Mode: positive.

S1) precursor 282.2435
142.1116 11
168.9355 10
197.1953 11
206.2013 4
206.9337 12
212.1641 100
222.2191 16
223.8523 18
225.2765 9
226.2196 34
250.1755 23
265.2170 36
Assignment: The ion is C17H32NO2+. (p = 0.98). Observed at 3.7 min.
Assigned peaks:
  212.1641 = C12H22NO2+ (loss of C5H10)
  265.2170 = C17H29O2+ (loss of NH3)

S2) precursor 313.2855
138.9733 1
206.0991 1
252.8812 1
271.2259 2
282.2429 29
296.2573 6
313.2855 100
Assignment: The ion is C18H37N2O2+. (p = 0.94). Observed at 3.7 min.
Assigned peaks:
  282.2429 = C17H32NO2+ (loss of CH5N)
  313.2855 = precursor
Possible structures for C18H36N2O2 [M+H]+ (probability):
  N-[6-(methylamino)hexyl]-10-oxoundecanamide, CNCCCCCCNC(=O)CCCCCCCCC(C)=O (12%)
  something else (88%)

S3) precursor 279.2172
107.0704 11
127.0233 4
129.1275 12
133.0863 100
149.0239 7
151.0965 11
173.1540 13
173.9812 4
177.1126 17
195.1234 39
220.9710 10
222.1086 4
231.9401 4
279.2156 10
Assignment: Likely formula C14H30O5 ([M+H]+, ion C14H31O5+). Likely class: Organooxygen compounds. (p = 0.96). Observed at 3.7 min.
Assigned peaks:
  107.0704 = C4H11O3+ (loss of C10H20O2)
  129.1275 = C8H17O+ (loss of C6H14O4)
  133.0863 = C6H13O3+ (loss of C8H18O2)
  151.0965 = C6H15O4+ (loss of C8H16O)
  173.1540 = C10H21O2+ (loss of C4H10O3)
  177.1126 = C8H17O4+ (loss of C6H14O)
  195.1234 = C8H19O5+ (loss of C6H12)
  279.2156 = precursor
Possible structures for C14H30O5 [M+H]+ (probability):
  2-[2-[2-(2-hexoxyethoxy)ethoxy]ethoxy]ethanol, CCCCCCOCCOCCOCCOCCO (in silico) (13%)
  2-[2-[2-[2-(3-methylpentoxy)ethoxy]ethoxy]ethoxy]ethanol, CCC(C)CCOCCOCCOCCOCCO (6%)
  2-[2-[2-[2-(4-methylpentoxy)ethoxy]ethoxy]ethoxy]ethanol, CC(C)CCCOCCOCCOCCOCCO (3%)
  something else (78%)

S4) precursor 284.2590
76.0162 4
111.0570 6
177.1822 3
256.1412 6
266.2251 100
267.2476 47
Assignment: The ion is C17H34NO2+. (p = 0.92). Observed at 4.0 min.

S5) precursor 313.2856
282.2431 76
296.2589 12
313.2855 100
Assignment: The ion is C18H37N2O2+. (p = 0.95). Observed at 4.0 min.
Assigned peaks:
  282.2431 = C17H32NO2+ (loss of CH5N)
  296.2589 = C18H34NO2+ (loss of NH3)
  313.2855 = precursor

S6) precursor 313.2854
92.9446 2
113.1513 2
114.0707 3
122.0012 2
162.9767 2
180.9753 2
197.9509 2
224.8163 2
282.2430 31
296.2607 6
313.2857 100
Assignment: The ion is C18H37N2O2+. (p = 0.94). Observed at 4.1 min.
Assigned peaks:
  282.2430 = C17H32NO2+ (loss of CH5N)
  313.2857 = precursor

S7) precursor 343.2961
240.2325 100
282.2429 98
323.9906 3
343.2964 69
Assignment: The ion is C19H39N2O3+. Likely class: Carboxylic acids and derivatives. (p = 1.00). Observed at 4.6 min.
Assigned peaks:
  240.2325 = C15H30NO+ (loss of C4H9NO2)
  282.2429 = C17H32NO2+ (loss of C2H7NO)
  343.2964 = precursor

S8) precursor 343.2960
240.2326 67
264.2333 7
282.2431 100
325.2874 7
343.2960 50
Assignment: The ion is C19H39N2O3+. (p = 1.00). Observed at 4.7 min.
Assigned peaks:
  240.2326 = C15H30NO+ (loss of C4H9NO2)
  264.2333 = C17H30NO+ (loss of C2H9NO2)
  282.2431 = C17H32NO2+ (loss of C2H7NO)
  343.2960 = precursor

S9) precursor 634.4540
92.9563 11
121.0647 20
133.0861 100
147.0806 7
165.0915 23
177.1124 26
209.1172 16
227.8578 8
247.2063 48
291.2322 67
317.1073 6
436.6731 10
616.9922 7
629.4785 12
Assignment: Nonoxynol-9, CCCCCCCCCc1ccc(OCCOCCOCCOCCOCCOCCOCCOCCOCCO)cc1 or a close isomer (C33H60O10, [M+NH4]+). Likely class: Phenol ethers. (p = 0.97). Observed at 5.5 min.
Assigned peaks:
  121.0647 = C8H9O+
  133.0861 = C6H13O3+
  147.0806 = C10H11O+
  165.0915 = C10H13O2+
  177.1124 = C8H17O4+
  209.1172 = C12H17O3+
  247.2063 = C17H27O+
  291.2322 = C19H31O2+
Possible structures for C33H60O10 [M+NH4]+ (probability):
  Nonoxynol-9, CCCCCCCCCc1ccc(OCCOCCOCCOCCOCCOCCOCCOCCOCCO)cc1 (37%)
  CCC(C)CC(C)(CC)c1ccc(OCCOCCOCCOCCOCCOCCOCCOCCOCCO)cc1 (6%)
  CCC(C)CCC(CC)c1ccc(OCCOCCOCCOCCOCCOCCOCCOCCOCCO)cc1 (5%)
  CCCCCCC(C)(C)c1ccc(OCCOCCOCCOCCOCCOCCOCCOCCOCCO)cc1 (4%)
  something else (48%)

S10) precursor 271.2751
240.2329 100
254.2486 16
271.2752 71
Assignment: Likely formula C16H34N2O ([M+H]+, ion C16H35N2O+). (p = 0.99). Observed at 5.6 min.
Assigned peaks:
  240.2329 = C15H30NO+ (loss of CH5N)
  254.2486 = C16H32NO+ (loss of NH3)
  271.2752 = precursor
Possible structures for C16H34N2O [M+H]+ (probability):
  N-[3-(methylamino)propyl]dodecanamide, CCCCCCCCCCCC(=O)NCCCNC (8%)
  N-(3-aminopropyl)-N-methyldodecanamide, CCCCCCCCCCCC(=O)N(C)CCCN (6%)
  something else (86%)

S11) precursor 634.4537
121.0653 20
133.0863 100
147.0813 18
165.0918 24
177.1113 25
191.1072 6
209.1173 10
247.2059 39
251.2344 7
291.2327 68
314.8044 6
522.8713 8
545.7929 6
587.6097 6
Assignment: Nonoxynol-9, CCCCCCCCCc1ccc(OCCOCCOCCOCCOCCOCCOCCOCCOCCO)cc1 or a close isomer (C33H60O10, [M+NH4]+). Likely class: Phenol ethers. (p = 0.97). Observed at 5.9 min.
Assigned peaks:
  121.0653 = C8H9O+
  133.0863 = C6H13O3+
  147.0813 = C10H11O+
  165.0918 = C10H13O2+
  191.1072 = C12H15O2+
  209.1173 = C12H17O3+
  247.2059 = C17H27O+
  291.2327 = C19H31O2+
Possible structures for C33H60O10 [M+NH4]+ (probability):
  Nonoxynol-9, CCCCCCCCCc1ccc(OCCOCCOCCOCCOCCOCCOCCOCCOCCO)cc1 (37%)
  CCC(C)CC(C)(CC)c1ccc(OCCOCCOCCOCCOCCOCCOCCOCCOCCO)cc1 (6%)
  CCC(C)CCC(CC)c1ccc(OCCOCCOCCOCCOCCOCCOCCOCCOCCO)cc1 (5%)
  CCCCCCC(C)(C)c1ccc(OCCOCCOCCOCCOCCOCCOCCOCCOCCO)cc1 (4%)
  something else (48%)

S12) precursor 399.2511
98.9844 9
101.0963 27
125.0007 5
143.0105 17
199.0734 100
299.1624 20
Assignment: Formula C18H39O7P, ion [M+H]+. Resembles Tri(butoxyethyl)phosphate (CCCCOCCOP(=O)(OCCOCCCC)OCCOCCCC) but not peak for peak; possibly an isomer. Class: Organic acids and derivatives / Organic phosphoric acids and derivatives. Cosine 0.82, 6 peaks. Observed at 6.0 min.
Assigned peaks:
  98.9844 = H4O4P+
  101.0963 = C6H13O+
  125.0007 = C2H6O4P+
  143.0105 = C2H8O5P+
  199.0734 = C6H16O5P+
  299.1624 = C12H28O6P+ (loss of C6H12O)

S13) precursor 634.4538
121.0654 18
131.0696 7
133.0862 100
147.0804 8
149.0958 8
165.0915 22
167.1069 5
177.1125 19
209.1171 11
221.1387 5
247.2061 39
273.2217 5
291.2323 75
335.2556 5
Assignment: Nonoxynol-9, CCCCCCCCCc1ccc(OCCOCCOCCOCCOCCOCCOCCOCCOCCO)cc1 or a close isomer (C33H60O10, [M+NH4]+). Likely class: Phenol ethers. (p = 0.99). Observed at 6.1 min.
Assigned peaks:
  121.0654 = C8H9O+
  131.0696 = C6H11O3+
  133.0862 = C6H13O3+
  147.0804 = C10H11O+
  149.0958 = C10H13O+
  165.0915 = C10H13O2+
  167.1069 = C10H15O2+
  177.1125 = C8H17O4+
  209.1171 = C12H17O3+
  221.1387 = C10H21O5+
  247.2061 = C17H27O+
  273.2217 = C19H29O+
  291.2323 = C19H31O2+
Possible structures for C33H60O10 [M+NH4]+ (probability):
  Nonoxynol-9, CCCCCCCCCc1ccc(OCCOCCOCCOCCOCCOCCOCCOCCOCCO)cc1 (37%)
  CCC(C)CC(C)(CC)c1ccc(OCCOCCOCCOCCOCCOCCOCCOCCOCCO)cc1 (6%)
  CCC(C)CCC(CC)c1ccc(OCCOCCOCCOCCOCCOCCOCCOCCOCCO)cc1 (5%)
  CCCCCCC(C)(C)c1ccc(OCCOCCOCCOCCOCCOCCOCCOCCOCCO)cc1 (4%)
  something else (48%)

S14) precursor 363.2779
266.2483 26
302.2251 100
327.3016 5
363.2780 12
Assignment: No annotation. Observed at 6.1 min.

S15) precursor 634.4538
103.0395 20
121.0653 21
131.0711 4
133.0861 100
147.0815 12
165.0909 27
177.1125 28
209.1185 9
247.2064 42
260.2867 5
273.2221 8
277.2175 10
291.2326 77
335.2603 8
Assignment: Nonoxynol-9, CCCCCCCCCc1ccc(OCCOCCOCCOCCOCCOCCOCCOCCOCCO)cc1 or a close isomer (C33H60O10, [M+NH4]+). Likely class: Phenol ethers. (p = 0.98). Observed at 6.3 min.
Assigned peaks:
  103.0395 = C4H7O3+
  121.0653 = C8H9O+
  131.0711 = C6H11O3+
  133.0861 = C6H13O3+
  147.0815 = C10H11O+
  165.0909 = C10H13O2+
  177.1125 = C8H17O4+
  209.1185 = C12H17O3+
  247.2064 = C17H27O+
  273.2221 = C19H29O+
  277.2175 = C18H29O2+
  291.2326 = C19H31O2+
Possible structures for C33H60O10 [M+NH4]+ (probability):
  Nonoxynol-9, CCCCCCCCCc1ccc(OCCOCCOCCOCCOCCOCCOCCOCCOCCO)cc1 (37%)
  CCC(C)CC(C)(CC)c1ccc(OCCOCCOCCOCCOCCOCCOCCOCCOCCO)cc1 (6%)
  CCC(C)CCC(CC)c1ccc(OCCOCCOCCOCCOCCOCCOCCOCCOCCO)cc1 (5%)
  CCCCCCC(C)(C)c1ccc(OCCOCCOCCOCCOCCOCCOCCOCCOCCO)cc1 (4%)
  something else (48%)

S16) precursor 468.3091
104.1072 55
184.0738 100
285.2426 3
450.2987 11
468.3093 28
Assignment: Lipid: LPC 14:0 (C22H46NO7P, [M+H]+). Observed at 6.3 min.
Assigned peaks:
  104.1072 = C5H14NO+
  184.0738 = C5H15NO4P+
  450.2987 = C22H45NO6P+ (loss of H2O)
  468.3093 = precursor

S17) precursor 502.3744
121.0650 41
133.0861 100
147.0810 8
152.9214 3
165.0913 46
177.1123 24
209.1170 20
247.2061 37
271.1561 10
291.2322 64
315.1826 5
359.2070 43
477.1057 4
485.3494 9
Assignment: The ion is C27H52NO7+. (p = 1.00). Observed at 6.6 min.
Assigned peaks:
  121.0650 = C8H9O+
  147.0810 = C10H11O+
  165.0913 = C10H13O2+
  209.1170 = C12H17O3+
  247.2061 = C17H27O+
  359.2070 = C18H31O7+ (loss of C9H21N)
  485.3494 = C27H49O7+ (loss of NH3)

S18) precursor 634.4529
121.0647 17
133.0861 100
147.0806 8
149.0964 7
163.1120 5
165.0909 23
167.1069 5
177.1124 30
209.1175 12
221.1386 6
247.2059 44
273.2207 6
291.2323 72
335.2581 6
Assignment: Nonoxynol-9, CCCCCCCCCc1ccc(OCCOCCOCCOCCOCCOCCOCCOCCOCCO)cc1 or a close isomer (C33H60O10, [M+NH4]+). Likely class: Phenol ethers. (p = 0.99). Observed at 6.6 min.
Assigned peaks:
  121.0647 = C8H9O+
  133.0861 = C6H13O3+
  147.0806 = C10H11O+
  149.0964 = C10H13O+
  163.1120 = C11H15O+
  165.0909 = C10H13O2+
  167.1069 = C10H15O2+
  177.1124 = C8H17O4+
  209.1175 = C12H17O3+
  221.1386 = C10H21O5+
  247.2059 = C17H27O+
  291.2323 = C19H31O2+
  335.2581 = C21H35O3+
Possible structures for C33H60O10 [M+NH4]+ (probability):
  Nonoxynol-9, CCCCCCCCCc1ccc(OCCOCCOCCOCCOCCOCCOCCOCCOCCO)cc1 (37%)
  CCC(C)CC(C)(CC)c1ccc(OCCOCCOCCOCCOCCOCCOCCOCCOCCO)cc1 (6%)
  CCC(C)CCC(CC)c1ccc(OCCOCCOCCOCCOCCOCCOCCOCCOCCO)cc1 (5%)
  CCCCCCC(C)(C)c1ccc(OCCOCCOCCOCCOCCOCCOCCOCCOCCO)cc1 (4%)
  something else (48%)

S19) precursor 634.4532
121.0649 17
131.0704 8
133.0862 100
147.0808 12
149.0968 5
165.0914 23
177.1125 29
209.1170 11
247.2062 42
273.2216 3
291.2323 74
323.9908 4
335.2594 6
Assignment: Nonoxynol-9, CCCCCCCCCc1ccc(OCCOCCOCCOCCOCCOCCOCCOCCOCCO)cc1 or a close isomer (C33H60O10, [M+NH4]+). Likely class: Phenol ethers. (p = 1.00). Observed at 6.8 min.
Assigned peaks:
  121.0649 = C8H9O+
  131.0704 = C6H11O3+
  133.0862 = C6H13O3+
  147.0808 = C10H11O+
  149.0968 = C10H13O+
  165.0914 = C10H13O2+
  177.1125 = C8H17O4+
  209.1170 = C12H17O3+
  247.2062 = C17H27O+
  291.2323 = C19H31O2+
  335.2594 = C21H35O3+
Possible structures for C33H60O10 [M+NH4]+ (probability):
  Nonoxynol-9, CCCCCCCCCc1ccc(OCCOCCOCCOCCOCCOCCOCCOCCOCCO)cc1 (38%)
  CCC(C)CC(C)(CC)c1ccc(OCCOCCOCCOCCOCCOCCOCCOCCOCCO)cc1 (6%)
  CCC(C)CCC(CC)c1ccc(OCCOCCOCCOCCOCCOCCOCCOCCOCCO)cc1 (5%)
  CCCCCCC(C)(C)c1ccc(OCCOCCOCCOCCOCCOCCOCCOCCOCCO)cc1 (4%)
  something else (47%)

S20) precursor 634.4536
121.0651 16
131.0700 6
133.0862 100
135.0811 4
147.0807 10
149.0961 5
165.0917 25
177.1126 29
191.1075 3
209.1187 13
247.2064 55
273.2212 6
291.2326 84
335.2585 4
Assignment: Nonoxynol-9, CCCCCCCCCc1ccc(OCCOCCOCCOCCOCCOCCOCCOCCOCCO)cc1 or a close isomer (C33H60O10, [M+NH4]+). (p = 1.00). Observed at 7.0 min.
Assigned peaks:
  121.0651 = C8H9O+
  131.0700 = C6H11O3+
  133.0862 = C6H13O3+
  147.0807 = C10H11O+
  149.0961 = C10H13O+
  165.0917 = C10H13O2+
  177.1126 = C8H17O4+
  247.2064 = C17H27O+
  273.2212 = C19H29O+
  291.2326 = C19H31O2+
  335.2585 = C21H35O3+
Possible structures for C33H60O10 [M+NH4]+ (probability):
  Nonoxynol-9, CCCCCCCCCc1ccc(OCCOCCOCCOCCOCCOCCOCCOCCOCCO)cc1 (38%)
  CCC(C)CC(C)(CC)c1ccc(OCCOCCOCCOCCOCCOCCOCCOCCOCCO)cc1 (6%)
  CCC(C)CCC(CC)c1ccc(OCCOCCOCCOCCOCCOCCOCCOCCOCCO)cc1 (5%)
  CCCCCCC(C)(C)c1ccc(OCCOCCOCCOCCOCCOCCOCCOCCOCCO)cc1 (4%)
  something else (47%)

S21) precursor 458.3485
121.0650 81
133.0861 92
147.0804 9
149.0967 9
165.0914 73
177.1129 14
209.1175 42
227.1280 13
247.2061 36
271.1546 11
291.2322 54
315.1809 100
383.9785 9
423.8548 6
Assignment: Likely formula C25H44O6 ([M+NH4]+, ion C25H48NO6+). Likely class: Benzene and substituted derivatives. (p = 1.00). Observed at 7.1 min.
Assigned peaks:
  121.0650 = C8H9O+
  147.0804 = C10H11O+
  149.0967 = C10H13O+
  165.0914 = C10H13O2+
  209.1175 = C12H17O3+
  227.1280 = C12H19O4+
  247.2061 = C17H27O+
  271.1546 = C14H23O5+ (loss of C11H25NO)
  315.1809 = C16H27O6+ (loss of C9H21N)
Possible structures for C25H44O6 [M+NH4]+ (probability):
  CCCCCCC(C)(C)c1ccc(OCCOCCOCCOCCOCCO)cc1 (43%)
  CCCCCCCCCc1ccc(OCCOCCOCCOCCOCCO)cc1 (11%)
  CCCCCC(C)(CC)c1ccc(OCCOCCOCCOCCOCCO)cc1 (4%)
  CCC(C)CCC(CC)c1ccc(OCCOCCOCCOCCOCCO)cc1 (4%)
  something else (38%)

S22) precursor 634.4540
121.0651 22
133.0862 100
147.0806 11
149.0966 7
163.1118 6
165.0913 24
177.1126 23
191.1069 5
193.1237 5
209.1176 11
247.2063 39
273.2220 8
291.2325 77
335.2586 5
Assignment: Nonoxynol-9, CCCCCCCCCc1ccc(OCCOCCOCCOCCOCCOCCOCCOCCOCCO)cc1 or a close isomer (C33H60O10, [M+NH4]+). Likely class: Phenol ethers. (p = 1.00). Observed at 7.1 min.
Assigned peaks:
  121.0651 = C8H9O+
  133.0862 = C6H13O3+
  147.0806 = C10H11O+
  149.0966 = C10H13O+
  163.1118 = C11H15O+
  165.0913 = C10H13O2+
  177.1126 = C8H17O4+
  191.1069 = C12H15O2+
  209.1176 = C12H17O3+
  247.2063 = C17H27O+
  273.2220 = C19H29O+
  291.2325 = C19H31O2+
  335.2586 = C21H35O3+
Possible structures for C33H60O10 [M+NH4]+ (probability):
  Nonoxynol-9, CCCCCCCCCc1ccc(OCCOCCOCCOCCOCCOCCOCCOCCOCCO)cc1 (38%)
  CCC(C)CC(C)(CC)c1ccc(OCCOCCOCCOCCOCCOCCOCCOCCOCCO)cc1 (6%)
  CCC(C)CCC(CC)c1ccc(OCCOCCOCCOCCOCCOCCOCCOCCOCCO)cc1 (5%)
  CCCCCCC(C)(C)c1ccc(OCCOCCOCCOCCOCCOCCOCCOCCOCCO)cc1 (4%)
  something else (47%)

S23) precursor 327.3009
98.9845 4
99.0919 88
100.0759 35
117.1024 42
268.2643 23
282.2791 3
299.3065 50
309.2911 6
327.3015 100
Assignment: Likely formula C19H38N2O2 ([M+H]+, ion C19H39N2O2+). (p = 0.95). Observed at 7.2 min.
Assigned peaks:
  99.0919 = C5H11N2+
  100.0759 = C5H10NO+
  117.1024 = C5H13N2O+
  268.2643 = C17H34NO+ (loss of C2H5NO)
  299.3065 = C18H39N2O+ (loss of CO)
  309.2911 = C19H37N2O+ (loss of H2O)
  327.3015 = precursor
Possible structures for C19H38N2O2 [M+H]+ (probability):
  CCCCCCCCCCCCCC(=O)NCCCCNC=O (in silico) (7%)
  CCCCCCCCCCCCCC(=O)NCCCNC(C)=O (in silico) (3%)
  CCCCCCCCCCCCCC(=O)NCCCN(C)C=O (in silico) (3%)
  something else (87%)

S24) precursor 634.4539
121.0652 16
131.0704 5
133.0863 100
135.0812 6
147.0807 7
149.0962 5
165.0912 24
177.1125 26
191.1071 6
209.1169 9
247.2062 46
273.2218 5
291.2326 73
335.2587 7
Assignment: Nonoxynol-9, CCCCCCCCCc1ccc(OCCOCCOCCOCCOCCOCCOCCOCCOCCO)cc1 or a close isomer (C33H60O10, [M+NH4]+). Likely class: Phenol ethers. (p = 0.99). Observed at 7.3 min.
Assigned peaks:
  121.0652 = C8H9O+
  131.0704 = C6H11O3+
  133.0863 = C6H13O3+
  135.0812 = C9H11O+
  147.0807 = C10H11O+
  149.0962 = C10H13O+
  165.0912 = C10H13O2+
  177.1125 = C8H17O4+
  191.1071 = C12H15O2+
  209.1169 = C12H17O3+
  247.2062 = C17H27O+
  273.2218 = C19H29O+
  291.2326 = C19H31O2+
  335.2587 = C21H35O3+
Possible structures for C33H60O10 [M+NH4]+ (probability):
  Nonoxynol-9, CCCCCCCCCc1ccc(OCCOCCOCCOCCOCCOCCOCCOCCOCCO)cc1 (38%)
  CCC(C)CC(C)(CC)c1ccc(OCCOCCOCCOCCOCCOCCOCCOCCOCCO)cc1 (6%)
  CCC(C)CCC(CC)c1ccc(OCCOCCOCCOCCOCCOCCOCCOCCOCCO)cc1 (5%)
  CCCCCCC(C)(C)c1ccc(OCCOCCOCCOCCOCCOCCOCCOCCOCCO)cc1 (4%)
  something else (47%)

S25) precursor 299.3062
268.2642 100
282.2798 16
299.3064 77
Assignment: Likely formula C18H38N2O ([M+H]+, ion C18H39N2O+). (p = 1.00). Observed at 7.3 min.
Assigned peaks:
  268.2642 = C17H34NO+ (loss of CH5N)
  282.2798 = C18H36NO+ (loss of NH3)
  299.3064 = precursor
Possible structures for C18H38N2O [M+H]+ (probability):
  N-[3-(methylamino)propyl]tetradecanamide, CCCCCCCCCCCCCC(=O)NCCCNC (44%)
  something else (56%)

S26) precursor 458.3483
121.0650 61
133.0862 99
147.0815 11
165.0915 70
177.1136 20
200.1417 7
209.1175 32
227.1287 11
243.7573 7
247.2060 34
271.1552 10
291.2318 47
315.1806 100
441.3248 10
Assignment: Likely formula C25H44O6 ([M+NH4]+, ion C25H48NO6+). (p = 0.99). Observed at 7.5 min.
Assigned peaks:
  121.0650 = C8H9O+
  147.0815 = C10H11O+
  165.0915 = C10H13O2+
  209.1175 = C12H17O3+
  227.1287 = C12H19O4+
  247.2060 = C17H27O+
  271.1552 = C14H23O5+ (loss of C11H25NO)
  315.1806 = C16H27O6+ (loss of C9H21N)
Possible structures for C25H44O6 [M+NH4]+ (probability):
  CCCCCCC(C)(C)c1ccc(OCCOCCOCCOCCOCCO)cc1 (43%)
  CCCCCCCCCc1ccc(OCCOCCOCCOCCOCCO)cc1 (11%)
  CCCCCC(C)(CC)c1ccc(OCCOCCOCCOCCOCCO)cc1 (4%)
  CCC(C)CCC(CC)c1ccc(OCCOCCOCCOCCOCCO)cc1 (4%)
  something else (38%)

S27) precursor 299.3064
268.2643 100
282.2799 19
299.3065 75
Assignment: Likely formula C18H38N2O ([M+H]+, ion C18H39N2O+). (p = 1.00). Observed at 7.5 min.
Assigned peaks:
  268.2643 = C17H34NO+ (loss of CH5N)
  282.2799 = C18H36NO+ (loss of NH3)
  299.3065 = precursor
Possible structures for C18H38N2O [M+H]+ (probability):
  N-[3-(methylamino)propyl]tetradecanamide, CCCCCCCCCCCCCC(=O)NCCCNC (39%)
  something else (61%)

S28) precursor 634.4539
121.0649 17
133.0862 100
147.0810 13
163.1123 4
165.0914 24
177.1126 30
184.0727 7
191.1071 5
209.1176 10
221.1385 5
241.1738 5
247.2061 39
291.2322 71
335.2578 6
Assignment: Nonoxynol-9, CCCCCCCCCc1ccc(OCCOCCOCCOCCOCCOCCOCCOCCOCCO)cc1 or a close isomer (C33H60O10, [M+NH4]+). Likely class: Phenol ethers. (p = 0.99). Observed at 7.5 min.
Assigned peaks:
  121.0649 = C8H9O+
  133.0862 = C6H13O3+
  147.0810 = C10H11O+
  165.0914 = C10H13O2+
  177.1126 = C8H17O4+
  191.1071 = C12H15O2+
  209.1176 = C12H17O3+
  221.1385 = C10H21O5+
  247.2061 = C17H27O+
  291.2322 = C19H31O2+
  335.2578 = C21H35O3+
Possible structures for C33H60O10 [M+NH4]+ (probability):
  Nonoxynol-9, CCCCCCCCCc1ccc(OCCOCCOCCOCCOCCOCCOCCOCCOCCO)cc1 (37%)
  CCC(C)CC(C)(CC)c1ccc(OCCOCCOCCOCCOCCOCCOCCOCCOCCO)cc1 (6%)
  CCC(C)CCC(CC)c1ccc(OCCOCCOCCOCCOCCOCCOCCOCCOCCO)cc1 (5%)
  CCCCCCC(C)(C)c1ccc(OCCOCCOCCOCCOCCOCCOCCOCCOCCO)cc1 (4%)
  something else (48%)

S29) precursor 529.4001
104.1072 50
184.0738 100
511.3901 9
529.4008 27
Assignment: The ion is best explained as C32H53N2O4+. Observed at 7.8 min.
Assigned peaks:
  104.1072 = C5H14NO+
  184.0738 = C9H12O4+•
  511.3901 = C32H51N2O3+ (loss of H2O)
  529.4008 = precursor

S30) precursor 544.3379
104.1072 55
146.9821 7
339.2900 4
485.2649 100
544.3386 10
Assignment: Likely formula C26H52NO7P ([M+Na]+, ion C26H52NNaO7P+). Likely class: Glycerophospholipids. (p = 0.99). Observed at 8.0 min.
Assigned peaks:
  104.1072 = C5H14NO+
  146.9821 = C2H5NaO4P+
  339.2900 = C21H39O3+
  485.2649 = C23H43NaO7P+ (loss of C3H9N)
  544.3386 = precursor

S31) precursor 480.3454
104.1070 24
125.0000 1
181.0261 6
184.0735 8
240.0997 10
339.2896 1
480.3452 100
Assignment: Likely formula C24H50NO6P ([M+H]+, ion C24H51NO6P+). Likely class: Glycerophospholipids. (p = 0.96). Observed at 8.3 min.
Assigned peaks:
  104.1070 = C5H14NO+
  125.0000 = C2H6O4P+
  181.0261 = C5H10O5P+
  184.0735 = C5H15NO4P+
  240.0997 = C8H19NO5P+
  339.2896 = C21H39O3+ (loss of C3H12NO3P)
  480.3452 = precursor

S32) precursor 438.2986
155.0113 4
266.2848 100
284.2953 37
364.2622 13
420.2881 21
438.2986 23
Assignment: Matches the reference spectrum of LPE O-16:1: C21H44NO6P, ion [M+H]+. The chain is known only by its carbons and double bonds. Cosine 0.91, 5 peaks. Observed at 8.7 min.
Assigned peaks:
  155.0113 = C3H8O5P+
  266.2848 = C18H36N+ (loss of C3H9O6P)
  284.2953 = C18H38NO+ (loss of C3H7O5P)
  364.2622 = C18H39NO4P+ (loss of C3H6O2)
  420.2881 = C21H43NO5P+ (loss of H2O)
  438.2986 = precursor

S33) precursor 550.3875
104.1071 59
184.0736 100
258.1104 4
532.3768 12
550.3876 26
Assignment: Fragments are those of a lysophosphatidylcholine. Mass fits LPC 20:1, C28H56NO7P, as [M+H]+. Observed at 9.4 min.
Assigned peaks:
  104.1071 = C5H14NO+
  184.0736 = C5H15NO4P+
  532.3768 = C28H55NO6P+ (loss of H2O)
  550.3876 = precursor

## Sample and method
Organism or sample type: Homo sapiens
Mass spectrometer: LTQ Orbitrap Velos
Sample: strain: HEK293T; material: cells; time: 48 h; treatment: viral protein NSP2 plasmid
Dataset: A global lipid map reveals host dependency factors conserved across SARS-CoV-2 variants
